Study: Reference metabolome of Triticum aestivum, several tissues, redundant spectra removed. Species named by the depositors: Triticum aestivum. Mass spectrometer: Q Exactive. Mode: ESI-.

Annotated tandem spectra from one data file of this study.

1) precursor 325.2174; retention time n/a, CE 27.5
abundant, >20%:
149.097 [C10H13O- loss of C12H16O] 163.113 [C11H15O- loss of C11H14O] 325.218 [C22H29O2- precursor]
less abundant, 5-20%:
183.012
low abundance, <5%:
133.066 134.047 147.081
Call: C22H29O2-; most likely C22H30O2 as [M-H]-. No structure assigned. (p = 1.00).
Possible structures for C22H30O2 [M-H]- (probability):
- Cc1cc(Cc2cc(C)cc(C(C)(C)C)c2O)c(O)c(C(C)C)c1: 0.19
- Cc1cc(Cc2cccc(C(C)(C)C)c2O)c(O)c(C(C)(C)C)c1: 0.05
- Cc1cc(Cc2cc(C(C)(C)C)ccc2O)c(O)c(C(C)(C)C)c1: 0.04
- Cc1cc(O)c(C(C)C)cc1Cc1cc(C(C)(C)C)c(O)cc1C: 0.03
- Cc1cc(C(C)(C)C)cc(Cc2cc(C(C)(C)C)ccc2O)c1O (in silico): 0.03
- not listed: 0.66

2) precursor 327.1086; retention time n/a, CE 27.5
abundant, >20%:
59.014 [C2H3O2-] 71.014 [C3H3O2-] 89.024 [C3H5O3-] 147.045 [C9H7O2- loss of C6H12O6] 327.109 [C15H19O8- precursor]
less abundant, 5-20%:
85.030 [C4H5O2-] 96.960 101.024 [C4H5O3-] 113.024 [C5H5O3-] 119.035 [C4H7O4-] 119.050 [C8H7O-] 165.056 [C9H9O3- loss of C6H10O5]
low abundance, <5%:
61.988 72.993 [C2HO3-] 95.014 121.030 134.047
Call: C15H19O8-; most likely C15H20O8 as [M-H]-. No structure assigned. (p = 1.00).
Possible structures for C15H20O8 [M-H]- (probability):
- O=C(O)C(Cc1ccccc1)OC1OC(CO)C(O)C(O)C1O (in silico): 0.22
- not listed: 0.78

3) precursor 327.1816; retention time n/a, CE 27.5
abundant, >20%:
283.191 [C16H27O4- loss of CO2]
less abundant, 5-20%:
83.050 [C5H7O-] 153.128 [C10H17O- loss of C7H10O5] 181.123 [C11H17O2- loss of C6H10O4] 199.134 [C11H19O3- loss of C6H8O3] 265.181 [C16H25O3- loss of CH2O3] 309.171 [C17H25O5- loss of H2O] 327.181 [C17H27O6- precursor]
low abundance, <5%:
59.014 97.066 111.045 [C6H7O2-] 127.040 169.124 183.139 211.135
Call: C17H27O6-; most likely C17H28O6 as [M-H]-. No structure assigned. (p = 0.96)

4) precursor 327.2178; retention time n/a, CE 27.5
abundant, >20%:
211.134 [C12H19O3- loss of C6H12O2] 327.218 [C18H31O5- precursor]
less abundant, 5-20%:
85.029 [C4H5O2-] 97.066 [C6H9O-] 171.103 [C9H15O3- loss of C9H16O2] 183.139 [C11H19O2- loss of C7H12O3] 229.144 [C12H21O4- loss of C6H10O]
low abundance, <5%:
57.035 69.035 125.097 [C8H13O-] 127.113 [C8H15O-] 137.097 [C9H13O- loss of C9H18O4] 165.128 [C11H17O- loss of C7H14O4] 167.145 [C11H19O- loss of C7H12O4] 177.127 185.118 [C10H17O3- loss of C8H14O2] 193.123 [C12H17O2- loss of C6H14O3] 209.118 [C12H17O3- loss of C6H14O2] 221.118 239.129 [C13H19O4- loss of C5H12O] 291.196 [C18H27O3- loss of 2 H2O] 309.207
Call: [M-H]- of FA 18:2;O3, C18H32O5; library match, given at the level the spectrum supports.

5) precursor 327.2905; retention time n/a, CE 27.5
abundant, >20%:
281.285 [C19H37O- loss of CH2O2] 327.291 [C20H39O3- precursor]
less abundant, 5-20%:
279.270 [C19H35O- loss of CH4O2]
low abundance, <5%:
309.279
Call: The ion is C20H39O3-. (p = 1.00)

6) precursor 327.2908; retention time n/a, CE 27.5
abundant, >20%:
59.014 [C2H3O2-] 327.291 [C20H39O3- precursor]
less abundant, 5-20%:
75.009 [C2H3O3-]
low abundance, <5%:
269.249
Call: The ion is C20H39O3-. (p = 0.97)

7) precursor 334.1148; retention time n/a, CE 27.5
abundant, >20%:
88.040 [C3H6NO2-] 146.082 [C6H12NO3- loss of C7H8O6] 218.103 [C9H16NO5- loss of C4H4O4]
less abundant, 5-20%:
71.014 [C3H3O2-] 71.050 [C4H7O-] 115.004 [C4H3O4-]
low abundance, <5%:
59.014 [C2H3O2-] 99.045 [C5H7O2-] 116.072 [C5H10NO2-]
Call: C13H20NO9-; most likely C13H21NO9 as [M-H]-. No structure assigned. (p = 0.99).
Possible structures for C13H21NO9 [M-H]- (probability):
- CC(C)(CO)C(O)C(=O)NCCC(=O)OC(CC(=O)O)C(=O)O (in silico): 0.17
- not listed: 0.83

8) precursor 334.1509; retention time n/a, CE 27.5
abundant, >20%:
59.014 [C2H3O2-] 100.040 [C4H6NO2-] 131.071 [C6H11O3-] 334.151 [C14H24NO8- precursor]
less abundant, 5-20%:
71.014 [C3H3O2-] 85.066 [C5H9O-] 89.024 [C3H5O3-] 101.024 [C4H5O3-] 119.035 [C4H7O4-]
low abundance, <5%:
55.019 58.030 [C2H4NO-] 61.988 82.029 83.014 113.061 120.997 142.051 173.082 214.109 292.141
Call: The ion is C14H24NO8-. (p = 1.00)

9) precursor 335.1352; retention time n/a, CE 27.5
abundant, >20%:
59.014 [C2H3O2-] 71.014 [C3H3O2-] 89.024 [C3H5O3-] 101.024 [C4H5O3-] 335.135 [C14H23O9- precursor]
less abundant, 5-20%:
85.029 [C4H5O2-] 113.024 [C5H5O3-] 119.035 [C4H7O4-] 119.053 155.071 [C8H11O3- loss of C6H12O6] 160.893
low abundance, <5%:
57.034 58.006 61.988 86.025 88.040 95.014 128.035 150.144 161.894
Call: C14H23O9-; most likely C14H24O9 as [M-H]-. No structure assigned. (p = 0.97)

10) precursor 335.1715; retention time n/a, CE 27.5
abundant, >20%:
59.014 [C2H3O2-] 71.014 [C3H3O2-] 89.024 [C3H5O3-] 155.108 [C9H15O2- loss of C6H12O6] 335.172 [C15H27O8- precursor]
less abundant, 5-20%:
85.029 [C4H5O2-] 101.024 [C4H5O3-] 113.024 [C5H5O3-] 119.035 [C4H7O4-] 132.045 173.118 [C9H17O3- loss of C6H10O5]
low abundance, <5%:
61.988 73.029 86.025 95.013 98.024 144.046 158.061 219.077 317.077
Call: C15H27O8-; most likely C15H28O8 as [M-H]-. No structure assigned. Class: Fatty Acyls. (p = 0.98)

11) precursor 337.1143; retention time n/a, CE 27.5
abundant, >20%:
87.045 [C4H7O2-] 337.114 [C13H21O10- precursor]
less abundant, 5-20%:
59.014 [C2H3O2-] 71.014 [C3H3O2-] 75.009 [C2H3O3-] 85.030 [C4H5O2-] 99.009 [C4H3O3-] 113.024 [C5H5O3-] 249.061 [C9H13O8- loss of C4H8O2]
low abundance, <5%:
57.034 72.993 [C2HO3-] 87.009 [C3H3O3-] 89.024 95.014 115.003 117.019 319.103
Call: C13H21O10-; most likely C13H22O10 as [M-H]-. No structure assigned. (p = 0.99)

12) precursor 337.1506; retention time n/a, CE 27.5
abundant, >20%:
59.014 [C2H3O2-]
less abundant, 5-20%:
277.129 [C12H21O7- loss of C2H4O2]
low abundance, <5%:
71.014 101.024 161.046 162.894
Call: The ion is C14H25O9-. (p = 0.99)

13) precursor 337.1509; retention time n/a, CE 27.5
abundant, >20%:
59.014 [C2H3O2-] 71.014 [C3H3O2-] 89.024 [C3H5O3-] 101.024 [C4H5O3-] 337.151 [C14H25O9- precursor]
less abundant, 5-20%:
85.030 [C4H5O2-] 113.024 [C5H5O3-] 119.035 [C4H7O4-]
low abundance, <5%:
58.006 72.993 83.014 95.014 179.056
Call: C14H25O9-; most likely C14H26O9 as [M-H]-. No structure assigned. (p = 0.97)

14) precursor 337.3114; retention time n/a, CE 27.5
abundant, >20%:
337.312 [C22H41O2- precursor]
less abundant, 5-20%:
255.233 [C16H31O2- loss of C6H10]
low abundance, <5%:
59.014 [C2H3O2-] 134.943 147.044 153.046 289.744
Call: C22H41O2-; most likely C22H42O2 as [M-H]-. No structure assigned. (p = 0.92)

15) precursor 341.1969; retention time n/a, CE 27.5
abundant, >20%:
59.014 [C2H3O2-] 83.050 [C5H7O-] 139.076 [C8H11O2-] 201.113 [C10H17O4- loss of C8H12O2]
less abundant, 5-20%:
57.034 [C3H5O-] 71.014 [C3H3O2-] 73.030 [C3H5O2-] 81.034 [C5H5O-] 87.045 [C4H7O2-] 89.024 [C3H5O3-] 92.123 101.025 [C4H5O3-] 110.038 125.097 [C8H13O-] 162.032 171.103 [C9H15O3- loss of C9H14O3] 197.119 [C11H17O3- loss of C7H12O3] 275.166 [C17H23O3- loss of CH6O3] 305.176 [C18H25O4- loss of 2 H2O] 341.195 [C18H29O6- precursor]
low abundance, <5%:
113.024 [C5H5O3-] 281.251
Call: The ion is C18H29O6-. (p = 1.00)

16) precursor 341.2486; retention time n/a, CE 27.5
abundant, >20%:
341.249 [C23H33O2- precursor]
less abundant, 5-20%:
81.034 [C5H5O-] 122.037 [C7H6O2-•] 135.045 [C8H7O2-] 149.061 [C9H9O2- loss of C14H24]
low abundance, <5%:
52.020 59.014 [C2H3O2-] 89.024 108.021 123.045 [C7H7O2-] 125.096 [C8H13O-] 137.025 163.076 [C10H11O2- loss of C13H22] 170.982 177.092 [C11H13O2- loss of C12H20] 191.108 [C12H15O2- loss of C11H18] 281.249 299.238 [C21H31O- loss of C2H2O]
Call: C23H33O2-; most likely C23H34O2 as [M-H]-. No structure assigned. (p = 0.94).
Possible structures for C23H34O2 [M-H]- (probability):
- 5-((8Z,11Z,14Z)-heptadeca-8,11,14-trien-1-yl)resorcinol, CCC=CCC=CCC=CCCCCCCCc1cc(O)cc(O)c1: 0.08
- 3-heptadeca-8,11,14-trienylbenzene-1,2-diol, CCC=CCC=CCC=CCCCCCCCc1cccc(O)c1O: 0.06
- not listed: 0.86

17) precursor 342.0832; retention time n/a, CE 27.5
abundant, >20%:
108.046 [C6H6NO-] 134.025 [C7H4NO2-]
less abundant, 5-20%:
59.014 [C2H3O2-] 71.014 [C3H3O2-] 89.024 [C3H5O3-] 118.030 [C7H4NO-] 162.020 162.056 [C9H8NO2- loss of C5H8O7] 180.067 [C9H10NO3- loss of C5H6O6]
low abundance, <5%:
72.993 [C2HO3-] 101.025
Call: C14H16NO9-; most likely C14H17NO9 as [M-H]-. No structure assigned. Class: Organooxygen compounds. (p = 0.99).
Possible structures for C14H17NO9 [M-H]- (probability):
- DIBOA + O-Hex, O=C1C(OC2OC(CO)C(O)C(O)C2O)Oc2ccccc2N1O: 0.27
- not listed: 0.73

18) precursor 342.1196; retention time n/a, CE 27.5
abundant, >20%:
108.046 [C6H6NO-] 134.025 [C7H4NO2-] 180.067 [C9H10NO3- loss of C6H10O5] 342.120 [C15H20NO8- precursor]
less abundant, 5-20%:
59.014 [C2H3O2-] 71.014 [C3H3O2-] 89.024 [C3H5O3-] 118.030 [C7H4NO-] 162.020 162.056 [C9H8NO2- loss of C6H12O6]
low abundance, <5%:
72.993 85.030 98.025 101.024 143.035 166.088
Call: C15H20NO8-; most likely C15H21NO8 as [M-H]-. No structure assigned. (p = 0.95).
Possible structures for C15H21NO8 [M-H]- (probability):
- CC(OC1OC(CO)C(O)C(O)C1O)C(=O)Nc1ccccc1O (in silico): 0.19
- not listed: 0.81

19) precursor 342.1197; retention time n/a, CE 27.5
abundant, >20%:
108.046 [C6H6NO-] 134.025 [C7H4NO2-] 180.067 [C9H10NO3- loss of C6H10O5] 342.120 [C15H20NO8- precursor]
less abundant, 5-20%:
59.014 [C2H3O2-] 71.014 [C3H3O2-] 89.024 [C3H5O3-] 118.030 [C7H4NO-] 162.020 162.056 [C9H8NO2- loss of C6H12O6]
low abundance, <5%:
72.993 [C2HO3-] 85.029 101.024 113.025 119.035 143.035
Call: C15H20NO8-; most likely C15H21NO8 as [M-H]-. No structure assigned. (p = 0.94).
Possible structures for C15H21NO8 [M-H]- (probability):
- CC(OC1OC(CO)C(O)C(O)C1O)C(=O)Nc1ccccc1O (in silico): 0.19
- not listed: 0.81

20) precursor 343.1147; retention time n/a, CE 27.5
abundant, >20%:
57.035 [C3H5O-] 125.036 [C5H5N2O2-]
less abundant, 5-20%:
101.024 [C4H5O3-] 119.050 [C8H7O-] 181.051 [C9H9O4- loss of C5H10N2O4]
low abundance, <5%:
59.014 135.045 163.041 [C9H7O3- loss of C5H12N2O5]
Call: Tentative composition C14H19N2O8-. (p = 0.68)

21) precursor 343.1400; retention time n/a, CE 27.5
abundant, >20%:
59.014 [C2H3O2-]
low abundance, <5%:
71.014 89.024 [C3H5O3-]
Call: C16H23O8-; most likely C16H24O8 as [M-H]-. No structure assigned. (p = 0.91)

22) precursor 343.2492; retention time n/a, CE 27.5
abundant, >20%:
225.150 [C13H21O3- loss of C6H14O2] 343.249 [C19H35O5- precursor]
less abundant, 5-20%:
59.014 [C2H3O2-] 99.081 [C6H11O-] 171.102 [C9H15O3- loss of C10H20O2] 193.124 211.133 [C12H19O3- loss of C7H16O2] 243.160 [C13H23O4- loss of C6H12O]
low abundance, <5%:
60.914 69.031 83.050 [C5H7O-] 125.097 [C8H13O-] 137.097 [C9H13O-] 201.025 293.211 [C18H29O3- loss of CH6O2] 307.192 311.223 [C18H31O4- loss of CH4O]
Call: C19H35O5-; most likely C19H36O5 as [M-H]-. No structure assigned. Class: Fatty Acyls. (p = 0.97).
Possible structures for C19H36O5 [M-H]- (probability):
- 9,13-dihydroxy-12-methoxyoctadec-10-enoic acid, CCCCCC(O)C(C=CC(O)CCCCCCCC(=O)O)OC: 0.30
- 9,13-dihydroxy-10-methoxyoctadec-11-enoic acid, CCCCCC(O)C=CC(OC)C(O)CCCCCCCC(=O)O: 0.05
- 12,13-dihydroxy-11-methoxy-9-octadecenoic acid, CCCCCC(O)C(O)C(C=CCCCCCCCC(=O)O)OC: 0.04
- not listed: 0.61

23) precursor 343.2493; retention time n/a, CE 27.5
abundant, >20%:
171.103 [C9H15O3- loss of C10H20O2] 225.150 [C13H21O3- loss of C6H14O2] 343.249 [C19H35O5- precursor]
less abundant, 5-20%:
59.014 [C2H3O2-] 99.082 [C6H11O-] 193.123 201.025 211.134 [C12H19O3- loss of C7H16O2] 243.160 [C13H23O4- loss of C6H12O]
low abundance, <5%:
81.052 83.111 92.118 125.097 [C8H13O-] 137.097 [C9H13O-] 143.923 149.134 [C11H17- loss of C8H18O5] 151.102 193.178 283.265
Call: C19H35O5-; most likely C19H36O5 as [M-H]-. No structure assigned. (p = 0.96).
Possible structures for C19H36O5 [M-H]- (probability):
- 9,13-dihydroxy-12-methoxyoctadec-10-enoic acid, CCCCCC(O)C(C=CC(O)CCCCCCCC(=O)O)OC: 0.30
- 9,13-dihydroxy-10-methoxyoctadec-11-enoic acid, CCCCCC(O)C=CC(OC)C(O)CCCCCCCC(=O)O: 0.05
- 12,13-dihydroxy-11-methoxy-9-octadecenoic acid, CCCCCC(O)C(O)C(C=CCCCCCCCC(=O)O)OC: 0.04
- not listed: 0.61

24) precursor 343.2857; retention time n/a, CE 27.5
abundant, >20%:
72.993 [C2HO3-] 75.009 [C2H3O3-] 255.233 [C16H31O2- loss of C4H8O2] 343.286 [C20H39O4- precursor]
less abundant, 5-20%:
283.265
low abundance, <5%:
59.014 92.124
Call: C20H39O4-; most likely C20H40O4 as [M-H]-. No structure assigned. (p = 0.79)

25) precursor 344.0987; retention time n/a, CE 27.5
abundant, >20%:
59.014 [C2H3O2-] 71.014 [C3H3O2-] 89.024 [C3H5O3-] 120.045 [C7H6NO-] 138.056 [C7H8NO2-] 164.035 [C8H6NO3- loss of C6H12O6] 344.099 [C14H18NO9- precursor]
less abundant, 5-20%:
73.029 [C3H5O2-] 85.030 [C4H5O2-] 92.051 [C6H6N-] 101.024 [C4H5O3-] 113.025 [C5H5O3-] 117.019 [C4H5O4-] 119.035 [C4H7O4-] 122.061 [C7H8NO-] 136.040 [C7H6NO2-] 300.110
low abundance, <5%:
58.006 72.993 83.014 108.045 116.928
Call: C14H18NO9-; most likely C14H19NO9 as [M-H]-. No structure assigned. (p = 1.00).
Possible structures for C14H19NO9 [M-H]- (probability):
- Cc1ncc(COC2OC(CO)C(O)C(O)C2O)c(C(=O)O)c1O (in silico): 0.12
- not listed: 0.88
